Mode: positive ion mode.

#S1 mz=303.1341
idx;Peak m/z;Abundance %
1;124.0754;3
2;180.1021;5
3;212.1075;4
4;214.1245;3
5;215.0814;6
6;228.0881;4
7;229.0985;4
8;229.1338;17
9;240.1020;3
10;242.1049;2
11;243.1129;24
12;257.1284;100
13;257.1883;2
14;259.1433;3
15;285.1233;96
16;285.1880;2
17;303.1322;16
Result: Ion C16H19N2O4+, likely [M+H]+ of C16H18N2O4; structure open. Observed at 218 s.
Assigned peaks: 303.1322 precursor; 285.1233 C16H17N2O3+ (loss of H2O); 257.1284 C15H17N2O2+ (loss of CH2O2); 243.1129 C14H15N2O2+ (loss of C2H4O2); 229.1338 C14H17N2O+ (loss of C2H2O3); 215.0814 C12H11N2O2+ (loss of C4H8O2); 212.1075 C14H14NO+ (loss of C2H5NO3); 180.1021 C10H14NO2+
Candidates for C16H18N2O4 [M+H]+, with the chance of each: C=CC1=C(C)C(=CC2=C(C)C(CCC(=O)O)C(=O)N2)NC1=O 0.38; C=CC1=C(C)C(=O)NC1=CC1=C(C)C(CCC(=O)O)C(=O)N1 0.35; other 0.27

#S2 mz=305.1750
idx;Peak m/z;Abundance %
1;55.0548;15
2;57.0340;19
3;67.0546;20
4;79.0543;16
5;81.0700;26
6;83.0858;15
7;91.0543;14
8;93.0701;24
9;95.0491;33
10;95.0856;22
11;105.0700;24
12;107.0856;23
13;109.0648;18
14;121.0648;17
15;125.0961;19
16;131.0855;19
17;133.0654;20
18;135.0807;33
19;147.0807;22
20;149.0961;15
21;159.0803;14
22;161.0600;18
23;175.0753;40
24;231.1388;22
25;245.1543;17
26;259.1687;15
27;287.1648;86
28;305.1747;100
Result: Composition C18H25O4+; not identified further. Observed at 228 s.
Assigned peaks: 305.1747 precursor; 287.1648 C18H23O3+ (loss of H2O); 259.1687 C17H23O2+ (loss of CH2O2); 245.1543 C16H21O2+ (loss of C2H4O2); 231.1388 C15H19O2+ (loss of C3H6O2); 175.0753 C11H11O2+; 161.0600 C10H9O2+; 159.0803 C11H11O+; 149.0961 C10H13O+; 147.0807 C10H11O+; 135.0807 C9H11O+; 133.0654 C9H9O+; 125.0961 C8H13O+; 121.0648 C8H9O+; 109.0648 C7H9O+; 107.0856 C8H11+; 105.0700 C8H9+; 95.0856 C7H11+; 95.0491 C6H7O+; 93.0701 C7H9+; 91.0543 C7H7+; 83.0858 C6H11+; 81.0700 C6H9+; 79.0543 C6H7+; 67.0546 C5H7+; 57.0340 C3H5O+; 55.0548 C4H7+

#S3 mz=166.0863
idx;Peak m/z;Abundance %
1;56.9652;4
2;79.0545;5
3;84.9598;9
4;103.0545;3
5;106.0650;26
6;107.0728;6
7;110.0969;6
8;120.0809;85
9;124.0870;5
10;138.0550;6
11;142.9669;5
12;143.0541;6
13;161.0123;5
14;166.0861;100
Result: Ion C9H12NO2+, likely [M+H]+ of C9H11NO2; structure open. Observed at 213 s.
Assigned peaks: 166.0861 precursor; 138.0550 C7H8NO2+ (loss of C2H4); 120.0809 C8H10N+ (loss of CH2O2); 110.0969 C7H12N+ (loss of C2O2); 106.0650 C7H8N+ (loss of C2H4O2); 79.0545 C6H7+ (loss of C3H5NO2)
Candidates for C9H11NO2 [M+H]+, with the chance of each: 3-(3-aminophenyl)propanoic acid, Nc1cccc(CCC(=O)O)c1 0.41; 3-(4-Aminophenyl)propionic acid, Nc1ccc(CCC(=O)O)cc1 0.04; other 0.55

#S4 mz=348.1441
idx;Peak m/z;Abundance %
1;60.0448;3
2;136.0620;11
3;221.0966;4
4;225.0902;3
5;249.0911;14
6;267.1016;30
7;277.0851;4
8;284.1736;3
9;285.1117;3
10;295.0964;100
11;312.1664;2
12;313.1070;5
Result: Ion C18H22NO6+, likely [M+NH4]+ of C18H18O6; structure open. Observed at 207 s.
Assigned peaks: 313.1070 C18H17O5+ (loss of H2O + NH3); 295.0964 C18H15O4+ (loss of 2 H2O + NH3); 267.1016 C17H15O3+ (loss of CH7NO3); 249.0911 C17H13O2+ (loss of CH9NO4); 221.0966 C16H13O+
Candidates for C18H18O6 [M+NH4]+, with the chance of each: O=C(O)CCc1ccc(O)c(-c2cc(CCC(=O)O)ccc2O)c1 0.09; 2,2-bis(3-hydroxyphenyl)hexanedioic acid, O=C(O)CCCC(C(=O)O)(c1cccc(O)c1)c1cccc(O)c1 0.04; O=C(O)CCc1cccc(O)c1-c1c(O)cccc1CCC(=O)O (in silico) 0.03; other 0.84

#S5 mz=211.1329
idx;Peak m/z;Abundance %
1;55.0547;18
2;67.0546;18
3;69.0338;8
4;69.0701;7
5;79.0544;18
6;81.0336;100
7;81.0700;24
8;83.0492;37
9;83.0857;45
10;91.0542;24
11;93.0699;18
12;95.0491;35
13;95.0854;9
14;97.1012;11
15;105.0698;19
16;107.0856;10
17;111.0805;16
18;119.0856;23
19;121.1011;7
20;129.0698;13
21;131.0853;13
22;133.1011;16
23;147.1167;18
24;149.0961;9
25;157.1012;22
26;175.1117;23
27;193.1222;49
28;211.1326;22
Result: Composition C12H19O3+; not identified further. Observed at 214 s.
Assigned peaks: 211.1326 precursor; 193.1222 C12H17O2+ (loss of H2O); 175.1117 C12H15O+ (loss of 2 H2O); 157.1012 C12H13+ (loss of 3 H2O); 149.0961 C10H13O+ (loss of C2H6O2); 129.0698 C10H9+ (loss of C2H10O3); 119.0856 C9H11+ (loss of C3H8O3); 111.0805 C7H11O+; 107.0856 C8H11+; 105.0698 C8H9+; 97.1012 C7H13+; 95.0854 C7H11+; 95.0491 C6H7O+; 93.0699 C7H9+; 91.0542 C7H7+; 83.0857 C6H11+; 83.0492 C5H7O+; 81.0700 C6H9+; 81.0336 C5H5O+; 79.0544 C6H7+; 69.0701 C5H9+; 69.0338 C4H5O+; 67.0546 C5H7+; 55.0547 C4H7+

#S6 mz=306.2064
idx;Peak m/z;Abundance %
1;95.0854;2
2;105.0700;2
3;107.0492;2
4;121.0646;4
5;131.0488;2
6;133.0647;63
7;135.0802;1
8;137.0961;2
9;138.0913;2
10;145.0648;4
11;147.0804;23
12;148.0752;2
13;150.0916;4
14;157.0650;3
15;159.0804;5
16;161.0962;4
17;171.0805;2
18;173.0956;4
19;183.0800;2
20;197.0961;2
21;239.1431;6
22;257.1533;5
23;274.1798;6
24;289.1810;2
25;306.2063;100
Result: Composition C18H28NO3+; not identified further. Observed at 218 s.
Assigned peaks: 306.2063 precursor; 274.1798 C17H24NO2+ (loss of CH4O); 257.1533 C17H21O2+ (loss of CH7NO); 239.1431 C17H19O+ (loss of CH9NO2); 173.0956 C12H13O+; 161.0962 C11H13O+; 159.0804 C11H11O+; 157.0650 C11H9O+; 150.0916 C9H12NO+; 147.0804 C10H11O+; 145.0648 C10H9O+; 133.0647 C9H9O+; 121.0646 C8H9O+

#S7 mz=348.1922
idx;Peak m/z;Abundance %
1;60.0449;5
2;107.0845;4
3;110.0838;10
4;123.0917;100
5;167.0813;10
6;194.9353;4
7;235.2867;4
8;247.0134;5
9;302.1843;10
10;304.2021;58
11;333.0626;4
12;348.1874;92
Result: No annotation. Observed at 222 s.

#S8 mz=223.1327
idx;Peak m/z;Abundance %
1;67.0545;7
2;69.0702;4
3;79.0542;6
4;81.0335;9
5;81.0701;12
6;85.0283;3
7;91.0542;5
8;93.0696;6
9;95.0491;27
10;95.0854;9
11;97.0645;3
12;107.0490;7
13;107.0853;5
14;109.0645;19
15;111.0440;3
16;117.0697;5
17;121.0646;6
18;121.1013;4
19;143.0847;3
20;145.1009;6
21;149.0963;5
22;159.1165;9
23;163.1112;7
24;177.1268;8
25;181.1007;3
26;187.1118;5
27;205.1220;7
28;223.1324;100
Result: Composition C13H19O3+; not identified further. Observed at 209 s.
Assigned peaks: 223.1324 precursor; 205.1220 C13H17O2+ (loss of H2O); 187.1118 C13H15O+ (loss of 2 H2O); 177.1268 C12H17O+ (loss of CH2O2); 163.1112 C11H15O+ (loss of C2H4O2); 159.1165 C12H15+ (loss of CH2O2 + H2O); 149.0963 C10H13O+ (loss of C3H6O2); 143.0847 C11H11+ (loss of C2H8O3); 121.0646 C8H9O+; 117.0697 C9H9+; 111.0440 C6H7O2+; 109.0645 C7H9O+; 107.0853 C8H11+; 107.0490 C7H7O+; 97.0645 C6H9O+; 95.0854 C7H11+; 95.0491 C6H7O+; 93.0696 C7H9+; 91.0542 C7H7+; 85.0283 C4H5O2+; 81.0701 C6H9+; 81.0335 C5H5O+; 79.0542 C6H7+; 69.0702 C5H9+; 67.0545 C5H7+

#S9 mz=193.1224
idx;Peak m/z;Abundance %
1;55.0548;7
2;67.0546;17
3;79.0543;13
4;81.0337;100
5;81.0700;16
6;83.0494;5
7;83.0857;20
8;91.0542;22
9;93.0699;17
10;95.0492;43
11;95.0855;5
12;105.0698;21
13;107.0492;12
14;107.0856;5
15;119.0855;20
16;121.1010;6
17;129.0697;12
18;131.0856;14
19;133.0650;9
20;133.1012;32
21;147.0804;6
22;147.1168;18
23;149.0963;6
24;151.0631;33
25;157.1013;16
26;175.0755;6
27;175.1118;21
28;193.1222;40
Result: Composition C12H17O2+; not identified further. Observed at 220 s.
Assigned peaks: 193.1222 precursor; 175.1118 C12H15O+ (loss of H2O); 157.1013 C12H13+ (loss of 2 H2O); 149.0963 C10H13O+ (loss of C2H4O); 147.0804 C10H11O+ (loss of C2H6O); 133.0650 C9H9O+ (loss of C3H8O); 129.0697 C10H9+ (loss of C2H8O2); 119.0855 C9H11+ (loss of C3H6O2); 107.0856 C8H11+ (loss of C4H6O2); 107.0492 C7H7O+ (loss of C5H10O); 105.0698 C8H9+ (loss of C4H8O2); 95.0855 C7H11+ (loss of C5H6O2); 95.0492 C6H7O+ (loss of C6H10O); 93.0699 C7H9+; 91.0542 C7H7+; 83.0857 C6H11+; 83.0494 C5H7O+; 81.0700 C6H9+; 81.0337 C5H5O+; 79.0543 C6H7+; 67.0546 C5H7+; 55.0548 C4H7+

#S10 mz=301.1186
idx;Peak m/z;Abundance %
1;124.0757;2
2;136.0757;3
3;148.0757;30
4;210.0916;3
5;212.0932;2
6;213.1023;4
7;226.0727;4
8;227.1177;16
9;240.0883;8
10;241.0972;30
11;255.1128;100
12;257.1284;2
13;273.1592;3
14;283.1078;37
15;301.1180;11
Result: Ion C16H17N2O4+, likely [M+H]+ of C16H16N2O4; structure open. Observed at 220 s.
Assigned peaks: 301.1180 precursor; 283.1078 C16H15N2O3+ (loss of H2O); 255.1128 C15H15N2O2+ (loss of CH2O2); 241.0972 C14H13N2O2+ (loss of C2H4O2); 227.1177 C14H15N2O+ (loss of C2H2O3); 148.0757 C9H10NO+
Candidates for C16H16N2O4 [M+H]+, with the chance of each: C=CC1=C(C)C(=CC2=C(C)C(=CCC(=O)O)C(=O)N2)NC1=O (in silico) 0.05; C=CC1=C(C)C(=O)NC1=CC1=C(C)C(=CCC(=O)O)C(=O)N1 (in silico) 0.05; other 0.90

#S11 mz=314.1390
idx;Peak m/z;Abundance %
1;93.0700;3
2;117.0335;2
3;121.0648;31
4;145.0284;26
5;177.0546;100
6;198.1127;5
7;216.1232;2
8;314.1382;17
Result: Composition C18H20NO4+; not identified further. Class: Phenols. Observed at 224 s.
Assigned peaks: 314.1382 precursor; 198.1127 C10H16NO3+; 177.0546 C10H9O3+; 145.0284 C9H5O2+; 121.0648 C8H9O+

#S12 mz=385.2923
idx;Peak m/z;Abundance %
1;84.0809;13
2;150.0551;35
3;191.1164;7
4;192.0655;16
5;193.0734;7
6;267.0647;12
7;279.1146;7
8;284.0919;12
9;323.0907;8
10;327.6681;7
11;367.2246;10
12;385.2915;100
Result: Not annotated. Observed at 210 s.

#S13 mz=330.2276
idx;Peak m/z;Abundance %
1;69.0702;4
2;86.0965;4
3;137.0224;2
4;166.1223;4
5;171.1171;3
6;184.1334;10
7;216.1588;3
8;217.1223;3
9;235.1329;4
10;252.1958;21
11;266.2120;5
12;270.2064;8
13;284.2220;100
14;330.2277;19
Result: Ion C17H32NO5+, likely [M+H]+ of C17H31NO5; structure open. Observed at 220 s.
Assigned peaks: 330.2277 precursor; 284.2220 C16H30NO3+ (loss of CH2O2); 270.2064 C15H28NO3+ (loss of C2H4O2); 266.2120 C16H28NO2+ (loss of CH2O2 + H2O); 252.1958 C15H26NO2+ (loss of C2H6O3); 235.1329 C14H19O3+ (loss of C3H13NO2); 184.1334 C10H18NO2+; 166.1223 C10H16NO+; 86.0965 C5H12N+; 69.0702 C5H9+

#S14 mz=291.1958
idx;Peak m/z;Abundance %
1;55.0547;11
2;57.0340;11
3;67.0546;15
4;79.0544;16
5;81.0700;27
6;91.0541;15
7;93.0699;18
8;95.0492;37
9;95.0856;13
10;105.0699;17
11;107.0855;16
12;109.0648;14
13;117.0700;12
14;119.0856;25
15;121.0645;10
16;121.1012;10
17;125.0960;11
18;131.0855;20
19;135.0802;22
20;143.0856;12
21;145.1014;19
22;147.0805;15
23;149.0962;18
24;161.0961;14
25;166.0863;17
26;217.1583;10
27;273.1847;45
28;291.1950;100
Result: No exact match. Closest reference: FA 18:2;O3 ([M+H-2H2O]+ 293.2111), shifted by -2.0157 (-H2). Ion formula C18H27O3+. The formula is firmer than the structure. Observed at 227 s.
Assigned peaks: 291.1950 precursor; 273.1847 C18H25O2+ (loss of H2O); 161.0961 C11H13O+; 149.0962 C10H13O+; 147.0805 C10H11O+; 143.0856 C11H11+; 135.0802 C9H11O+; 125.0960 C8H13O+; 121.0645 C8H9O+; 119.0856 C9H11+; 117.0700 C9H9+; 109.0648 C7H9O+; 107.0855 C8H11+; 105.0699 C8H9+; 95.0856 C7H11+; 95.0492 C6H7O+; 93.0699 C7H9+; 91.0541 C7H7+; 81.0700 C6H9+; 79.0544 C6H7+; 67.0546 C5H7+; 55.0547 C4H7+

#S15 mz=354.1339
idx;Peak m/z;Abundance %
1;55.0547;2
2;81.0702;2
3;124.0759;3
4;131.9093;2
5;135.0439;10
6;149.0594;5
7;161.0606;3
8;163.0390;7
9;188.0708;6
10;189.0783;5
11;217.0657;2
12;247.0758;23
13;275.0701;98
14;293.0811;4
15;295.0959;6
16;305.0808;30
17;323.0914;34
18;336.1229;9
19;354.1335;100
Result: Chelidonine, C20H19NO5, [M+H]+, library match (level 2). SMILES CN1Cc2c(ccc3c2OCO3)C2C(O)Cc3cc4c(cc3C21)OCO4. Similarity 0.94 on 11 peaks. Observed at 211 s.
Assigned peaks: 354.1335 precursor; 336.1229 C20H18NO4+ (loss of H2O); 323.0914 C19H15O5+ (loss of CH5N); 305.0808 C19H13O4+ (loss of CH7NO); 295.0959 C18H15O4+ (loss of C2H5NO); 293.0811 C18H13O4+ (loss of C2H7NO); 275.0701 C18H11O3+ (loss of C2H9NO2); 247.0758 C17H11O2+; 188.0708 C11H10NO2+; 163.0390 C9H7O3+; 161.0606 C10H9O2+; 135.0439 C8H7O2+ methylenedioxybenzyl or methoxybenzoyl

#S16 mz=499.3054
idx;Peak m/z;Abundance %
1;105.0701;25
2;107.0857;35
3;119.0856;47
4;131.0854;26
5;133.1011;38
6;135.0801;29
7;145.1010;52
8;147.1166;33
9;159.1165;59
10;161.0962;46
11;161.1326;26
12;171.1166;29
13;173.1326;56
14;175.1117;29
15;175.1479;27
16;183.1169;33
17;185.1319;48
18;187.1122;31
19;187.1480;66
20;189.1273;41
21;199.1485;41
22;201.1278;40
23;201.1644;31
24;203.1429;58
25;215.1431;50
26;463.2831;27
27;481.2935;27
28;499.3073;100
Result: Composition C30H43O6+; not identified further. Class: Prenol lipids. Observed at 226 s.
Assigned peaks: 499.3073 precursor; 463.2831 C30H39O4+ (loss of 2 H2O); 215.1431 C15H19O+; 203.1429 C14H19O+; 201.1644 C15H21+; 201.1278 C14H17O+; 199.1485 C15H19+; 189.1273 C13H17O+; 187.1480 C14H19+; 187.1122 C13H15O+; 185.1319 C14H17+; 183.1169 C14H15+; 175.1479 C13H19+; 175.1117 C12H15O+; 173.1326 C13H17+; 171.1166 C13H15+; 161.1326 C12H17+; 161.0962 C11H13O+; 159.1165 C12H15+; 135.0801 C9H11O+; 119.0856 C9H11+; 107.0857 C8H11+; 105.0701 C8H9+

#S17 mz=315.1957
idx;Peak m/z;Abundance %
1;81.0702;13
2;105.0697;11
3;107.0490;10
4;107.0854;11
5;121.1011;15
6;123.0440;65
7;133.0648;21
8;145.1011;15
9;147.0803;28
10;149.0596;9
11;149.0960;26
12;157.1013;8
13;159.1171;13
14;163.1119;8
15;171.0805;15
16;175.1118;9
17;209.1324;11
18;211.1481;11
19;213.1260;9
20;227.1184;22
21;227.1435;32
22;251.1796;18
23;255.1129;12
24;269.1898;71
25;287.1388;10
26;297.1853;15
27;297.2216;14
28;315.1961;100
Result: Composition C20H27O3+; not identified further. Observed at 229 s.
Assigned peaks: 315.1961 precursor; 297.1853 C20H25O2+ (loss of H2O); 269.1898 C19H25O+ (loss of CH2O2); 251.1796 C19H23+ (loss of CH2O2 + H2O); 227.1435 C16H19O+ (loss of C4H8O2); 211.1481 C16H19+; 209.1324 C16H17+; 175.1118 C12H15O+; 171.0805 C12H11O+; 163.1119 C11H15O+; 159.1171 C12H15+; 157.1013 C12H13+; 149.0960 C10H13O+; 149.0596 C9H9O2+; 147.0803 C10H11O+; 133.0648 C9H9O+; 123.0440 C7H7O2+; 107.0854 C8H11+; 107.0490 C7H7O+; 105.0697 C8H9+; 81.0702 C6H9+

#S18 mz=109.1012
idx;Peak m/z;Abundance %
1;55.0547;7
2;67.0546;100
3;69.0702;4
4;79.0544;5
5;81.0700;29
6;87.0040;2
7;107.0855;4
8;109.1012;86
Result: Composition C8H13+; not identified further. Observed at 208 s.
Assigned peaks: 109.1012 precursor; 81.0700 C6H9+ (loss of C2H4); 79.0544 C6H7+ (loss of C2H6); 67.0546 C5H7+ (loss of C3H6); 55.0547 C4H7+ (loss of C4H6)

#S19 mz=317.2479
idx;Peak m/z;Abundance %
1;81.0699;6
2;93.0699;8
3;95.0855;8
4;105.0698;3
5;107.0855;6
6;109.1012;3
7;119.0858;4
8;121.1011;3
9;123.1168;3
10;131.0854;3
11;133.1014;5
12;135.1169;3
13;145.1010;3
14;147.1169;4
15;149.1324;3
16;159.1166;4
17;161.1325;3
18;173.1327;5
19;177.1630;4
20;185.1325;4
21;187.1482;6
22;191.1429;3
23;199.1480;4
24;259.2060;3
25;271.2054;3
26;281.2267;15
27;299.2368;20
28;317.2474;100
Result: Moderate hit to pregnenolone, CC(=O)C1CCC2C3CC=C4CC(O)CCC4(C)C3CCC12C; C21H32O2 as [M+H]+. The formula is firmer than the structure. Observed at 227 s.
Assigned peaks: 317.2474 precursor; 299.2368 C21H31O+ (loss of H2O); 281.2267 C21H29+ (loss of 2 H2O); 199.1480 C15H19+; 187.1482 C14H19+; 185.1325 C14H17+; 173.1327 C13H17+; 161.1325 C12H17+; 159.1166 C12H15+; 149.1324 C11H17+; 119.0858 C9H11+; 109.1012 C8H13+; 107.0855 C8H11+; 105.0698 C8H9+; 95.0855 C7H11+; 93.0699 C7H9+; 81.0699 C6H9+

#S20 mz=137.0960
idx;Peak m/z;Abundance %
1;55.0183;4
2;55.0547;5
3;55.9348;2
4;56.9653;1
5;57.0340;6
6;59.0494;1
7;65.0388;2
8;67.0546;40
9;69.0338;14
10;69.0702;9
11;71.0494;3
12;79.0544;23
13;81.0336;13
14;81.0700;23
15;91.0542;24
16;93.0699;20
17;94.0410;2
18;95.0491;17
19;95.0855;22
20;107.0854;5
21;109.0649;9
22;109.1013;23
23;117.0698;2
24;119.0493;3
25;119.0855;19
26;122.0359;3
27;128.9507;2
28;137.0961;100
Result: Composition C9H13O+; not identified further. Observed at 211 s.
Assigned peaks: 137.0961 precursor; 119.0855 C9H11+ (loss of H2O); 109.1013 C8H13+ (loss of CO); 109.0649 C7H9O+ (loss of C2H4); 107.0854 C8H11+ (loss of CH2O); 95.0855 C7H11+ (loss of C2H2O); 95.0491 C6H7O+ (loss of C3H6); 93.0699 C7H9+ (loss of C2H4O); 91.0542 C7H7+ (loss of C2H6O); 81.0700 C6H9+ (loss of C3H4O); 81.0336 C5H5O+ (loss of C4H8); 79.0544 C6H7+ (loss of C3H6O); 71.0494 C4H7O+ (loss of C5H6); 69.0702 C5H9+ (loss of C4H4O); 69.0338 C4H5O+ (loss of C5H8); 67.0546 C5H7+ (loss of C4H6O); 65.0388 C5H5+ (loss of C4H8O); 57.0340 C3H5O+ (loss of C6H8); 55.0547 C4H7+ (loss of C5H6O); 55.0183 C3H3O+ (loss of C6H10)

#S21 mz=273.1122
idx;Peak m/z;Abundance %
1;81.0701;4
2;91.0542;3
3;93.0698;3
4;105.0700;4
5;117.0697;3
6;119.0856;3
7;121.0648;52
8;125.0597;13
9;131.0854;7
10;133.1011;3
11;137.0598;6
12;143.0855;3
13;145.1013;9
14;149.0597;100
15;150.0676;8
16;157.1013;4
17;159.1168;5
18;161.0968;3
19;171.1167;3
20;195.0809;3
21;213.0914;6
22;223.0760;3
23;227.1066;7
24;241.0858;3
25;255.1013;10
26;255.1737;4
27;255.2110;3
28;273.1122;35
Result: Composition C16H17O4+; not identified further. Observed at 225 s.
Assigned peaks: 273.1122 precursor; 255.1013 C16H15O3+ (loss of H2O); 227.1066 C15H15O2+ (loss of CH2O2); 213.0914 C14H13O2+ (loss of C2H4O2); 159.1168 C12H15+; 149.0597 C9H9O2+; 137.0598 C8H9O2+; 125.0597 C7H9O2+; 121.0648 C8H9O+

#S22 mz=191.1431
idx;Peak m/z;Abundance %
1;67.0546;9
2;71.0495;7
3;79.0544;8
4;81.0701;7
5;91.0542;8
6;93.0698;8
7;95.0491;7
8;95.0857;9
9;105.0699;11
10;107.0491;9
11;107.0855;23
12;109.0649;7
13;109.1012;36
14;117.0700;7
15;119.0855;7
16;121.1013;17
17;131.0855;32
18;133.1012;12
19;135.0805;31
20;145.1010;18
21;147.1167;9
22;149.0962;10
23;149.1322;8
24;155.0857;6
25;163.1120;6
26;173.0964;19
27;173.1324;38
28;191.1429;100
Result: Composition C13H19O+; not identified further. Observed at 229 s.
Assigned peaks: 191.1429 precursor; 173.1324 C13H17+ (loss of H2O); 163.1120 C11H15O+ (loss of C2H4); 149.1322 C11H17+ (loss of C2H2O); 149.0962 C10H13O+ (loss of C3H6); 135.0805 C9H11O+ (loss of C4H8); 119.0855 C9H11+ (loss of C4H8O); 117.0700 C9H9+ (loss of C4H10O); 109.1012 C8H13+ (loss of C5H6O); 109.0649 C7H9O+ (loss of C6H10); 107.0855 C8H11+ (loss of C5H8O); 107.0491 C7H7O+ (loss of C6H12); 105.0699 C8H9+ (loss of C5H10O); 95.0857 C7H11+ (loss of C6H8O); 95.0491 C6H7O+ (loss of C7H12); 93.0698 C7H9+ (loss of C6H10O); 91.0542 C7H7+; 81.0701 C6H9+; 79.0544 C6H7+; 71.0495 C4H7O+; 67.0546 C5H7+

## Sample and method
Source given for the study: environmental samples
Instrument: Q Exactive
Preparation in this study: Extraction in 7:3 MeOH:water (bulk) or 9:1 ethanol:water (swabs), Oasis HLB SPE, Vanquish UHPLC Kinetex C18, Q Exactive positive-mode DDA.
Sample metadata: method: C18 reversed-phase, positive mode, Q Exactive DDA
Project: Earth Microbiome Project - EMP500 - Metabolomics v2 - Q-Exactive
